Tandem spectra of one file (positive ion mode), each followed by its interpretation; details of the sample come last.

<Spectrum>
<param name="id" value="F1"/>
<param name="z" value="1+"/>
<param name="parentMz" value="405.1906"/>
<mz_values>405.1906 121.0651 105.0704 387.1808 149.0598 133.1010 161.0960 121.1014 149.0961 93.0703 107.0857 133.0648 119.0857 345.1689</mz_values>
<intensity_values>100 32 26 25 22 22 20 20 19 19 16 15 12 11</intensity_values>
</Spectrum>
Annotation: Ion C22H29O7+, likely [M+H]+ of C22H28O7; structure open. Confidence 0.83. CE 27.5.

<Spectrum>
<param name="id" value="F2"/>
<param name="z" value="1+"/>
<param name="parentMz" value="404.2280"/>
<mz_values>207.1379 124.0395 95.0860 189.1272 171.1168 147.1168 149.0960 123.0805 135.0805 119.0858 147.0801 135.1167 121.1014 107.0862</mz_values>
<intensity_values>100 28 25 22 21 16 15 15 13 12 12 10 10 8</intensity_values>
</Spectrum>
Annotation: Composition C19H34NO8+; not identified further. Class: Prenol lipids. Confidence 1.00. CE 27.5.

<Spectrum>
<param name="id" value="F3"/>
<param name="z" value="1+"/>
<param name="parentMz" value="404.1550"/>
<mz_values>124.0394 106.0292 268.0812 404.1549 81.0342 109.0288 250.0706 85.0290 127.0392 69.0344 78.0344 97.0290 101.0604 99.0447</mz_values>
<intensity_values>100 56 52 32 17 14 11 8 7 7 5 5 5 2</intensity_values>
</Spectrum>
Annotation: Ion C17H26NO10+, likely [M+H]+ of C17H25NO10; structure open. Confidence 0.96. CE 27.5.

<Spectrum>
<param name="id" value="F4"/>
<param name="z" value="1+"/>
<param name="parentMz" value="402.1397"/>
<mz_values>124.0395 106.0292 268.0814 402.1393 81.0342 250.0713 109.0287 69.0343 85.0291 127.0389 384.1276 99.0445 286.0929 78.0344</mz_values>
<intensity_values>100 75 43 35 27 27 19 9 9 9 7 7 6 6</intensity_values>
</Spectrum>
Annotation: Ion formula probably C17H24NO10+. Confidence 0.81. CE 27.5.

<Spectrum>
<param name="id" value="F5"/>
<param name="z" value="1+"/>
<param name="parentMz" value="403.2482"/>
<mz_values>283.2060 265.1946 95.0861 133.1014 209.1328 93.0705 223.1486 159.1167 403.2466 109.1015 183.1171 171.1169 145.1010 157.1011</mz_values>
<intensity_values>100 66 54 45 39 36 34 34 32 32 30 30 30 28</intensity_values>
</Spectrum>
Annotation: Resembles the [M+H]+ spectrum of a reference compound (CC(=O)OC1CCC2(C)C(=CCC3C2CCC2(C)C3CC3OC32C(C)OC(C)=O)C1, m/z 417.2636); the precursor differs by -CH2. Ion C24H35O5+, neutral C24H34O5. Reads as one CH2 fewer (demethylated form or lower homolog). The scaffold is a hypothesis. CE 27.5.

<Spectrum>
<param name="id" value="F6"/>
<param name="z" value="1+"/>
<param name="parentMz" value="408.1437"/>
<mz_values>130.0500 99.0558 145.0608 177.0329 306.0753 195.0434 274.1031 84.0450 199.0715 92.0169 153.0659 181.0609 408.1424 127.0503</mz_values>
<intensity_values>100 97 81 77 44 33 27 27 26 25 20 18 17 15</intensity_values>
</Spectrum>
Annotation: Ion C15H26N3O8S+, likely [M+H]+ of C15H25N3O8S; structure open. Class: Carboxylic acids and derivatives. Confidence 0.99. CE 27.5.

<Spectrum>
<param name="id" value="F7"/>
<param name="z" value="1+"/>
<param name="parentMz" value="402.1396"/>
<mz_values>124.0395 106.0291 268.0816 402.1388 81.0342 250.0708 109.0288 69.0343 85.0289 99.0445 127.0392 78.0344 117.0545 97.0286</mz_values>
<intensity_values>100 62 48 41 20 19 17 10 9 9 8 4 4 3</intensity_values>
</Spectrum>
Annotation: Ion formula probably C17H24NO10+. Confidence 0.81. CE 27.5.

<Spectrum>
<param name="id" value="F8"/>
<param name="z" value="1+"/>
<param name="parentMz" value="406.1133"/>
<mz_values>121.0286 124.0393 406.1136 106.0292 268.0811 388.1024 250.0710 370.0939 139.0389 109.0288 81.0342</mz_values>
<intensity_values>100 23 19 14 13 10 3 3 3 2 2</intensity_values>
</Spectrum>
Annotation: Composition C19H20NO9+; not identified further. Confidence 0.99. CE 27.5.

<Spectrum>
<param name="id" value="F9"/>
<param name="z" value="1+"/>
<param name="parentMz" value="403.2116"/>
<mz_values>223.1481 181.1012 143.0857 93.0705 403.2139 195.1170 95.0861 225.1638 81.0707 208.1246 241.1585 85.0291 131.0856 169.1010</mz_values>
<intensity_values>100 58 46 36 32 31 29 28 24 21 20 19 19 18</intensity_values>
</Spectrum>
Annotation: Composition C23H31O6+; not identified further. Confidence 0.99. CE 27.5.

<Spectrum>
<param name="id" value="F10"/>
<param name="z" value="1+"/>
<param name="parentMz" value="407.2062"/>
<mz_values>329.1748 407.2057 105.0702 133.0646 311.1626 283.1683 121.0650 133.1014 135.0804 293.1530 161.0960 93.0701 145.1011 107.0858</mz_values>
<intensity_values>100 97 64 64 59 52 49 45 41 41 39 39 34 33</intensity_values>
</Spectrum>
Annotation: Ion C22H31O7+, likely [M+H]+ of C22H30O7; structure open. Confidence 0.81. CE 27.5.

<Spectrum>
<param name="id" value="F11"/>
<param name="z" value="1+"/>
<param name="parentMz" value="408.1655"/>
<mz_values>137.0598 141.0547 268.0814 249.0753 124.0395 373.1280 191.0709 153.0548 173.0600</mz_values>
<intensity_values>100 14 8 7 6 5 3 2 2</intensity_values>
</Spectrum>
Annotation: Ion C20H26NO8+, likely [M+NH4]+ of C20H22O8; structure open. Class: Furanoid lignans. Confidence 0.94. CE 27.5.

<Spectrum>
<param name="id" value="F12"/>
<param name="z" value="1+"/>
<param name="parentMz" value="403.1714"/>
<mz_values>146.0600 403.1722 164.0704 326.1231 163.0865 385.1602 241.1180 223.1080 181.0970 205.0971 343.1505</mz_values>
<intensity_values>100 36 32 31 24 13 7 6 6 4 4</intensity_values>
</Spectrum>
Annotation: Ion C17H27N2O9+, likely [M+H]+ of C17H26N2O9; structure open. Confidence 0.88. CE 27.5.

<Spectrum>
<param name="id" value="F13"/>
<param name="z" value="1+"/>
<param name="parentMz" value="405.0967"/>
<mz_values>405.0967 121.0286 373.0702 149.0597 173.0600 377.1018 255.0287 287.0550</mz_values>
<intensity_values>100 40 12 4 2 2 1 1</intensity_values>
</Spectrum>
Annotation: Ion formula probably C23H17O7+. Confidence 0.64. CE 27.5.

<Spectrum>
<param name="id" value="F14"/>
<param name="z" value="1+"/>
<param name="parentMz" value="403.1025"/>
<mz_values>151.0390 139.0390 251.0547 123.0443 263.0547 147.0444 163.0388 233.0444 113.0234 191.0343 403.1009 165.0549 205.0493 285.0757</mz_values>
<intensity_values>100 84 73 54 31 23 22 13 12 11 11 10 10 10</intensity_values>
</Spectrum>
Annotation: Ion C20H19O9+, likely [M+H]+ of C20H18O9; structure open. Confidence 0.96. CE 27.5.
Chance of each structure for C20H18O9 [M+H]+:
O=C1COC(Cc2c(O)cc(O)c3c2OC(c2ccc(O)c(O)c2)C(O)C3)=C1O (0.15)
O=C1COC(Cc2c(O)cc3c(c2O)CC(O)C(c2ccc(O)c(O)c2)O3)=C1O (0.10)
something else (0.75)

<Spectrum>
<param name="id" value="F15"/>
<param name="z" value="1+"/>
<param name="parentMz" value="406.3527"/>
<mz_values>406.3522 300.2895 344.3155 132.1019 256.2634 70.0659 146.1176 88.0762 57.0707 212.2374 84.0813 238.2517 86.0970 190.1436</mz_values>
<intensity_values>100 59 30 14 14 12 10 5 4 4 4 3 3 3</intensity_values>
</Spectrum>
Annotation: Composition C22H48NO5+; not identified further. Class: Organonitrogen compounds. Confidence 0.98. CE 27.5.

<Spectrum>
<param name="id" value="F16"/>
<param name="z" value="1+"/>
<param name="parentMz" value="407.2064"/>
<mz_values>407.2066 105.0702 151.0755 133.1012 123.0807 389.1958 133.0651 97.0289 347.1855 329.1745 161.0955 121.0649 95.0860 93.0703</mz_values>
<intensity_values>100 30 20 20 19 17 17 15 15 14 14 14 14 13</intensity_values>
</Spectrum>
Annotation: Ion C22H31O7+, likely [M+H]+ of C22H30O7; structure open. Class: Prenol lipids. Confidence 0.84. CE 27.5.

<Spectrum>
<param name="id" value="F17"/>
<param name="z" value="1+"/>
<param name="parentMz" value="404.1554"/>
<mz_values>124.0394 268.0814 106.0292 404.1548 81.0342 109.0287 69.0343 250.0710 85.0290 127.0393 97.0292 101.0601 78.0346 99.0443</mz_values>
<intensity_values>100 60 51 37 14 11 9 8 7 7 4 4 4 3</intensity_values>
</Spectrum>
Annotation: Composition C17H26NO10+; not identified further. Confidence 0.98. CE 27.5.

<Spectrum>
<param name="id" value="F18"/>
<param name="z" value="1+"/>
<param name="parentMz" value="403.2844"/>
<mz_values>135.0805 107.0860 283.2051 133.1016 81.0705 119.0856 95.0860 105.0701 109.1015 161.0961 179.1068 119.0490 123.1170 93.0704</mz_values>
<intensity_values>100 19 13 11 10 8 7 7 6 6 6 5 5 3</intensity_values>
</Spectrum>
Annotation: Composition C25H39O4+; not identified further. Confidence 1.00. CE 27.5.

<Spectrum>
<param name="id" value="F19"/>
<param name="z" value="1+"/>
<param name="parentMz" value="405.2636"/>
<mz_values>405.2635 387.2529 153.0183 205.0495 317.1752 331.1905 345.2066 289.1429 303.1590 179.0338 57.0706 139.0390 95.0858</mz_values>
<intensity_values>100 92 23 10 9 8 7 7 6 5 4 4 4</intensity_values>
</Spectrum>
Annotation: Ion C24H37O5+, likely [M+H]+ of C24H36O5; structure open. Confidence 0.99. CE 27.5.
Chance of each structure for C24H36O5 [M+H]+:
O=c1cc(CCCCCCCCCCCCCCCO)oc2cc(O)cc(O)c12 (in silico) (0.12)
something else (0.88)

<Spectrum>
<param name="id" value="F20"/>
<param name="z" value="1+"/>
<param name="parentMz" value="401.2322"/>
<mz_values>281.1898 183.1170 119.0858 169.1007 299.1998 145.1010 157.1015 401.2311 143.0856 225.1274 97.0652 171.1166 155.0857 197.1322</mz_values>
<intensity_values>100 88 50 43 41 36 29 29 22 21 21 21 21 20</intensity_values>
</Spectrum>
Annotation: Composition C24H33O5+; not identified further. Confidence 1.00. CE 27.5.

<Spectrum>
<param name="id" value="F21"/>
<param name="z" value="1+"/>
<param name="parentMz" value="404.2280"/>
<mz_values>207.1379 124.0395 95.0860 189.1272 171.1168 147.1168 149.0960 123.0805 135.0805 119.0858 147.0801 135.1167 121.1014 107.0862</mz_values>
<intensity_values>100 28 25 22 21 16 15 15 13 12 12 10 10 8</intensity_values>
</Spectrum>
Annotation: Composition C19H34NO8+; not identified further. Class: Prenol lipids. Confidence 1.00. CE 27.5.

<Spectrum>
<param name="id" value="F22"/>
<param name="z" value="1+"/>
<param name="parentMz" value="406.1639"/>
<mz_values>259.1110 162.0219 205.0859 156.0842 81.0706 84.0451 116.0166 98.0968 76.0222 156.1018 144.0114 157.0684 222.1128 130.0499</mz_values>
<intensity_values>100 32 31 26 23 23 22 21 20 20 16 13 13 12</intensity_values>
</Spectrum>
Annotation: Ion C16H28N3O7S+, likely [M+H]+ of C16H27N3O7S; structure open. Confidence 0.90. CE 27.5.
Chance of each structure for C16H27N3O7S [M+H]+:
CCCC(CC=O)SCC(NC(=O)CCC(N)C(=O)O)C(=O)NCC(=O)O (0.37)
something else (0.63)

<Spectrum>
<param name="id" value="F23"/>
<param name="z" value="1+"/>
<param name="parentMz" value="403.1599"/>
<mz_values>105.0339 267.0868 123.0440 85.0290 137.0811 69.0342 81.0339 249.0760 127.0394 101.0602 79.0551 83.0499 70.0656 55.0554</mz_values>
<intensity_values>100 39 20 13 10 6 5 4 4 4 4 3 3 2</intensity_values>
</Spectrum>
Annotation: Level 3: related to the [M+H]+ ion of 1,5-anhydro-2-O-(6-O-benzoyl-alpha-L-galactopyranosyl)-D-glucitol, O=C(OCC1OC(OC2COC(CO)C(O)C2O)C(O)C(O)C1O)c1ccccc1, with -CO (-27.9949 Da). Ion C18H27O10+, neutral C18H26O10. The link is tentative. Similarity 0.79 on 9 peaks. CE 27.5.

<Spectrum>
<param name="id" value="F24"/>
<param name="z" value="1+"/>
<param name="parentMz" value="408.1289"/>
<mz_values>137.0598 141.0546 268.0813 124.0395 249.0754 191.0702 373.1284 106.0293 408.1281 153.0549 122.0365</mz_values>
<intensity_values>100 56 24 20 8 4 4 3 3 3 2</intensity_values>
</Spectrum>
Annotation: Ion formula probably C19H22NO9+. Confidence 0.63. CE 27.5.

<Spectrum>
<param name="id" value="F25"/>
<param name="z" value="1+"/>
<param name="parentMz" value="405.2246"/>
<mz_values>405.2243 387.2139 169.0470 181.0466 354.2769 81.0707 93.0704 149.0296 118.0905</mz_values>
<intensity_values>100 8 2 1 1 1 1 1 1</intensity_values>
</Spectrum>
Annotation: Ion C21H34NaO6+, likely [M+Na]+ of C21H34O6; structure open. Confidence 0.95. CE 27.5.
Chance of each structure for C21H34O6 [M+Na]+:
Bicycloalternarene A, CC(C)=CCCC(C)(O)C(O)CCC(C)(O)C1CC2=C(CCC(O)C2=O)O1 (0.30)
BCA 6, CC(CCC(O)C(C)(C)O)C1=CCC(C)(O)C1CC1=C(O)C(O)CCC1=O (0.08)
Bicycloalternarene B, CC(=CCCC(C)(O)C1CC2=C(CCC(O)C2=O)O1)CCC(O)C(C)(C)O (0.06)
Stemphyloxin I, CCC(CO)C1C(C)(O)C(=O)C2CC(C)(O)CC(C)C2C1(C)C(=O)C=CO (0.04)
something else (0.52)

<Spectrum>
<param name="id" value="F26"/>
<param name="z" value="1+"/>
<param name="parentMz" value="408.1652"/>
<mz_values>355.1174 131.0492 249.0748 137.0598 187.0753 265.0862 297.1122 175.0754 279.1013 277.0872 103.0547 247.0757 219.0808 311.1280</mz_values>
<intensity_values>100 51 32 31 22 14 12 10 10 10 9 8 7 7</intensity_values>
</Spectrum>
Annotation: Ion C20H26NO8+, likely [M+NH4]+ of C20H22O8; structure open. Confidence 0.99. CE 27.5.

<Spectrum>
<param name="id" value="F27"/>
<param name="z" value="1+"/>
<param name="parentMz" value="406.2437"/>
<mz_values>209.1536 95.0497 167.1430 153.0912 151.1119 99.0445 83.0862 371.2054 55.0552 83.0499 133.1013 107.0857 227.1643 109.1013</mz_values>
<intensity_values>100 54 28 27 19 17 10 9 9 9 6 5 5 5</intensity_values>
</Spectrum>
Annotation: Ion C19H36NO8+, likely [M+NH4]+ of C19H32O8; structure open. Confidence 0.98. CE 27.5.

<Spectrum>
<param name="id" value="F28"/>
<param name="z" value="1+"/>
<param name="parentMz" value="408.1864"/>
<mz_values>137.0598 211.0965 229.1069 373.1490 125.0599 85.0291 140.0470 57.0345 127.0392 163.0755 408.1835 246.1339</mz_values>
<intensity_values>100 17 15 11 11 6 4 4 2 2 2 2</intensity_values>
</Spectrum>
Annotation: Ion C17H30NO10+, likely [M+NH4]+ of C17H26O10; structure open. Confidence 0.97. CE 27.5.
Chance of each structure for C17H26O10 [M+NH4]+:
COc1cc(CO)ccc1OC(CO)COC1OC(CO)C(O)C(O)C1O (in silico) (0.09)
OCCc1ccc(OC(CO)CO)c(OC2OC(CO)C(O)C(O)C2O)c1 (0.05)
something else (0.86)

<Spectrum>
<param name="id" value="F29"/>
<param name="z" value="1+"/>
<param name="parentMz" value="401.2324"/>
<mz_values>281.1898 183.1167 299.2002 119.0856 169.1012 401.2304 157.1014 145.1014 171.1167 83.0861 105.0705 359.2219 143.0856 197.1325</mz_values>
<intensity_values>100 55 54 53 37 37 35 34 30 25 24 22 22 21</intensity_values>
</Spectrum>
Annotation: Composition C24H33O5+; not identified further. Confidence 1.00. CE 27.5.

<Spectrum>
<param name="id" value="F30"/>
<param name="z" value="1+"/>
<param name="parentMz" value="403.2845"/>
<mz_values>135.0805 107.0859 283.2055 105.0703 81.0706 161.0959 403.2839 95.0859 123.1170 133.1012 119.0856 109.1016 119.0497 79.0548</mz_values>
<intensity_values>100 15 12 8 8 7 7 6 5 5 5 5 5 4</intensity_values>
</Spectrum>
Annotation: Composition C25H39O4+; not identified further. Confidence 1.00. CE 27.5.

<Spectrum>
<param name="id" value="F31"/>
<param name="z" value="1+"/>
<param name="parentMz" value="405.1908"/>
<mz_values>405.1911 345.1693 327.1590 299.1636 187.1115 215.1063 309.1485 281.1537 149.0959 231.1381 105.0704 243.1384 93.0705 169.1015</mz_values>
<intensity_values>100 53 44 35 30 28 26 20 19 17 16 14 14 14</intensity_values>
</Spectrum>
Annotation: Ion C22H29O7+, likely [M+H]+ of C22H28O7; structure open. Confidence 0.81. CE 27.5.

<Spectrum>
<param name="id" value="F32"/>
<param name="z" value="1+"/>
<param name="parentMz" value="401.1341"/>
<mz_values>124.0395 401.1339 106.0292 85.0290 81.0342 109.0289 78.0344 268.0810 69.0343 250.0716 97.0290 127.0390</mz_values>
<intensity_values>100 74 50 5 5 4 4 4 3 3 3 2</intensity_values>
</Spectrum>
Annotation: Ion C20H21N2O7+, likely [M+H]+ of C20H20N2O7; structure open. Confidence 0.94. CE 27.5.
Chance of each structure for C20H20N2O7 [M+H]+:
N#CC(OC1OC(COC(=O)c2cccnc2)C(O)C(O)C1O)c1ccccc1 (in silico) (0.20)
something else (0.80)

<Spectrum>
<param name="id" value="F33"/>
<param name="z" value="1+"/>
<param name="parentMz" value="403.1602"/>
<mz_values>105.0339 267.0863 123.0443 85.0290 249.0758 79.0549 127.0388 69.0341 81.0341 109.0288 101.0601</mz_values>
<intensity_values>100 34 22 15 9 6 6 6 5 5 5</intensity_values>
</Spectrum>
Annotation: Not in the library, but it fragments like 1,5-anhydro-2-O-(6-O-benzoyl-alpha-L-galactopyranosyl)-D-glucitol (O=C(OCC1OC(OC2COC(CO)C(O)C2O)C(O)C(O)C1O)c1ccccc1) offset by -27.9949 = -CO. That gives C18H26O10 ([M+H]+). The scaffold is a hypothesis. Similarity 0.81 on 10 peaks. CE 27.5.

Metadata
Source given for the study: Taxus wallichiana var. chinensis
Mass spectrometer: Q Exactive
Study: Reference metabolome of Taxus wallichiana var. chinensis, several tissues, redundant spectra removed
